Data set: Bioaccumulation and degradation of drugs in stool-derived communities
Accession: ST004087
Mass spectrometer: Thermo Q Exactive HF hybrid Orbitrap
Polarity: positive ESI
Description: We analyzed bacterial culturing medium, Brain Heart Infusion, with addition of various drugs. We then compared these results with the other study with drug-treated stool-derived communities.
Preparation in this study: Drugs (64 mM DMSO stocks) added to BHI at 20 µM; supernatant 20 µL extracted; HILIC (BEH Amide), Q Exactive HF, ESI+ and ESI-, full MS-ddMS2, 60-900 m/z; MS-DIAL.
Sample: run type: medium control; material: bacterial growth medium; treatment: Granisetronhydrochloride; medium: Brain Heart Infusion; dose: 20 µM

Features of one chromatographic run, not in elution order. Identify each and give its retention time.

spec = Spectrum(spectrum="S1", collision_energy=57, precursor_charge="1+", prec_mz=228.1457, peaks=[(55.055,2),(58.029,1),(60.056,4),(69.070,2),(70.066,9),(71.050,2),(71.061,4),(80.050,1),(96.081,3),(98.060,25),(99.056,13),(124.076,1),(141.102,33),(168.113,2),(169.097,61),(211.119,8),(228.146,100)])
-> The ion is C9H18N5O2+. Likely class: Carboxylic acids and derivatives. Confidence 1.00. Eluted at 2.4 min.
Peaks:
  70.066 C4H8N+ (loss of C5H10N4O2)
  71.061 C3H7N2+ (loss of C6H11N3O2)
  96.081 C6H10N+ (loss of C3H8N4O2)
  98.060 C5H8NO+ (loss of C4H10N4O)
  99.056 C4H7N2O+ (loss of C5H11N3O)
  141.102 C7H13N2O+ (loss of C2H5N3O)
  169.097 C8H13N2O2+ (loss of CH5N3)
  211.119 C9H15N4O2+ (loss of NH3)
  228.146 C9H18N5O2+ (precursor)

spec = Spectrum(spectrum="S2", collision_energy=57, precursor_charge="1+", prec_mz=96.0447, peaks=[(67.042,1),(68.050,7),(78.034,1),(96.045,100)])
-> The ion is C5H6NO+. May be an in-source fragment. Confidence 1.00. Eluted at 0.5 min.
Peaks:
  68.050 C4H6N+ (loss of CO)
  78.034 C5H4N+ (loss of H2O)
  96.045 C5H6NO+ (precursor)

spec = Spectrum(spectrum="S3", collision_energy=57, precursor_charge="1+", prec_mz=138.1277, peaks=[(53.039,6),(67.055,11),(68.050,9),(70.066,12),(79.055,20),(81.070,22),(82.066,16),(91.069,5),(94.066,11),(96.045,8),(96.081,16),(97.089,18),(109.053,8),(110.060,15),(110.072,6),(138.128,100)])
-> The ion is C9H16N+. Likely class: Organonitrogen compounds. Confidence 0.95. Eluted at 1.5 min.
Peaks:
  53.039 C4H5+ (loss of C5H11N)
  67.055 C5H7+ (loss of C4H9N)
  68.050 C4H6N+ (loss of C5H10)
  70.066 C4H8N+ (loss of C5H8)
  79.055 C6H7+ (loss of C3H9N)
  81.070 C6H9+ (loss of C3H7N)
  82.066 C5H8N+ (loss of C4H8)
  94.066 C6H8N+ (loss of C3H8)
  96.081 C6H10N+ (loss of C3H6)
  138.128 C9H16N+ (precursor)

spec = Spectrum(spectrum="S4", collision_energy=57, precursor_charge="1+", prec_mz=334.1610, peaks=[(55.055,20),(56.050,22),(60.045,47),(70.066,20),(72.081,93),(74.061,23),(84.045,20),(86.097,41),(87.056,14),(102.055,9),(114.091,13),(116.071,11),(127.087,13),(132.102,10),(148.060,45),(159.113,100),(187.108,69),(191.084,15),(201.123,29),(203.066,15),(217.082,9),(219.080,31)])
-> Likely formula C13H23N3O7 ([M+H]+, ion C13H24N3O7+). Confidence 0.99. Eluted at 2.8 min.
Possible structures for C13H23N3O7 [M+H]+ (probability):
  Val-Ser-Glu, CC(C)C(N)C(=O)NC(CO)C(=O)NC(CCC(=O)O)C(=O)O: 0.44
  not listed: 0.56
Peaks:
  55.055 C4H7+
  56.050 C3H6N+
  60.045 C2H6NO+
  70.066 C4H8N+
  72.081 C4H10N+
  74.061 C3H8NO+
  84.045 C4H6NO+
  86.097 C5H12N+
  87.056 C3H7N2O+
  102.055 C4H8NO2+
  114.091 C6H12NO+
  116.071 C5H10NO2+
  127.087 C6H11N2O+
  132.102 C6H14NO2+
  148.060 C5H10NO4+ (loss of C8H14N2O3)
  159.113 C7H15N2O2+ (loss of C6H9NO5)
  187.108 C8H15N2O3+ (loss of C5H9NO4)
  201.123 C9H17N2O3+ (loss of C4H7NO4)
  203.066 C7H11N2O5+ (loss of C6H13NO2)
  217.082 C8H13N2O5+ (loss of C5H11NO2)

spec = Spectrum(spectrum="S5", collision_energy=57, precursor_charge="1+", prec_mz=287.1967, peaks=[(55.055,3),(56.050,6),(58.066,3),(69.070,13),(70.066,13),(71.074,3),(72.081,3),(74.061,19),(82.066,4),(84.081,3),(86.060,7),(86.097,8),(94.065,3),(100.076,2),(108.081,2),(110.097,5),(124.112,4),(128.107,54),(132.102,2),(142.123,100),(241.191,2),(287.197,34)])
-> Likely formula C14H26N2O4 ([M+H]+, ion C14H27N2O4+). Likely class: Carboxylic acids and derivatives. Confidence 0.82. Eluted at 0.6 min.
Peaks:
  56.050 C3H6N+
  69.070 C5H9+
  70.066 C4H8N+
  74.061 C3H8NO+
  86.060 C4H8NO+
  86.097 C5H12N+
  110.097 C7H12N+ (loss of C7H15NO4)
  128.107 C7H14NO+ (loss of C7H13NO3)
  142.123 C8H16NO+ (loss of C6H11NO3)
  287.197 C14H27N2O4+ (precursor)

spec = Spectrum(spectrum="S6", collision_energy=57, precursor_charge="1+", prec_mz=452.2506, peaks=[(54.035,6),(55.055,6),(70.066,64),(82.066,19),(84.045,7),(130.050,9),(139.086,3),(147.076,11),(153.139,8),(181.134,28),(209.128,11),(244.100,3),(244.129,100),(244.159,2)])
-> The ion is C21H34N5O6+. Likely class: Carboxylic acids and derivatives. Confidence 0.94. Eluted at 2.1 min.
Peaks:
  54.035 C3H4N+
  55.055 C4H7+
  70.066 C4H8N+
  82.066 C5H8N+
  84.045 C4H6NO+
  130.050 C5H8NO3+
  147.076 C5H11N2O3+
  153.139 C9H17N2+
  181.134 C10H17N2O+
  209.128 C11H17N2O2+
  244.129 C10H18N3O4+

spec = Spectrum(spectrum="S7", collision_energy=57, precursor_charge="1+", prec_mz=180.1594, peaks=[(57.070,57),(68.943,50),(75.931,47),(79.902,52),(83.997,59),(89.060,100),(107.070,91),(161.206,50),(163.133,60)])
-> The ion is C8H22NO3+. Confidence 0.99. Eluted at 3.7 min.
Peaks:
  57.070 C4H9+ (loss of C4H13NO3)
  89.060 C4H9O2+ (loss of C4H13NO)
  107.070 C4H11O3+ (loss of C4H11N)
  163.133 C8H19O3+ (loss of NH3)

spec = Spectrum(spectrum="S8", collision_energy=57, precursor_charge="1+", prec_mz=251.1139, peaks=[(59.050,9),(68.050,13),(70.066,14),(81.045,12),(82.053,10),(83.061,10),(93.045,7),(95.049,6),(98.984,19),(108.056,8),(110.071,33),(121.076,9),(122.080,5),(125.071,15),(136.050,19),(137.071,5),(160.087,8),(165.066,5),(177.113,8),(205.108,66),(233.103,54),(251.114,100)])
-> Likely formula C11H14N4O3 ([M+H]+, ion C11H15N4O3+). Likely class: Carboxylic acids and derivatives. Confidence 0.96. Eluted at 2.2 min.
Peaks:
  59.050 C3H7O+ (loss of C8H8N4O2)
  68.050 C4H6N+ (loss of C7H9N3O3)
  70.066 C4H8N+ (loss of C7H7N3O3)
  81.045 C4H5N2+ (loss of C7H10N2O3)
  83.061 C4H7N2+ (loss of C7H8N2O3)
  93.045 C5H5N2+ (loss of C6H10N2O3)
  95.049 C6H7O+ (loss of C5H8N4O2)
  108.056 C5H6N3+ (loss of C6H9NO3)
  110.071 C5H8N3+ (loss of C6H7NO3)
  121.076 C7H9N2+ (loss of C4H6N2O3)
  125.071 C6H9N2O+ (loss of C5H6N2O2)
  136.050 C6H6N3O+ (loss of C5H9NO2)
  137.071 C7H9N2O+ (loss of C4H6N2O2)
  160.087 C9H10N3+ (loss of C2H5NO3)
  165.066 C8H9N2O2+ (loss of C3H6N2O)
  205.108 C10H13N4O+ (loss of CH2O2)
  233.103 C11H13N4O2+ (loss of H2O)
  251.114 C11H15N4O3+ (precursor)

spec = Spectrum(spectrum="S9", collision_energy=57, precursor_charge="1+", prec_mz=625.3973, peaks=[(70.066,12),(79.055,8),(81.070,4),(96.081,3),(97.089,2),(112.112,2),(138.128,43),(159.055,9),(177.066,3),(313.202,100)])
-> Best structure, with high confidence: Granisetron, CN1C2CCCC1CC(NC(=O)c1nn(C)c3ccccc13)C2 (C18H24N4O, [2M+H]+). Likely class: Benzopyrazoles. Another ion of the same compound would help confirm this. Confidence 0.93. Eluted at 1.5 min.
Peaks:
  70.066 C4H8N+
  79.055 C6H7+
  81.070 C6H9+
  138.128 C9H16N+
  159.055 C9H7N2O+
  313.202 C18H25N4O+
